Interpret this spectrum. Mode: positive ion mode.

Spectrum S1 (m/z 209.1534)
81.070, 11 [C6H9+ loss of C7H12O2] / 83.049, 5 [C5H7O+ loss of C8H14O] / 84.960, 4 / 95.086, 11 [C7H11+ loss of C6H10O2] / 107.086, 3 [C8H11+ loss of C5H10O2] / 109.102, 3 [C8H13+ loss of C5H8O2] / 146.861, 3 / 209.154, 100 [C13H21O2+ (precursor)]
Result: Ion formula C13H21O2+; adduct and structure open. Confidence 0.99. Eluted at 6.2 min.
Chance of each structure for C13H20O2 [M+H]+: Isobornyl acrylate, C=CC(=O)OC1CC2CCC1(C)C2(C)C: 0.11; 7-methyl-4-methylidenetricyclo[4.3.2.01,5]undecane-5,9-diol, C=C1CCC23CCC(C(C)CC2O)C13O: 0.04; none of these: 0.85

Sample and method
Sample origin: Mus musculus
Instrument: Q Exactive
Strain: C57BL/6N
Method: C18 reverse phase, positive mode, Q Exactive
Setting: chronic disruption of rhythms
Material: feces
Social defeat: SD
Time: day -1
Treatment: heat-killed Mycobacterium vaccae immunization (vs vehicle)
Latitude and longitude as deposited: 40.10 N, 107.25 W
Study: ONR Primary - Stool
MassIVE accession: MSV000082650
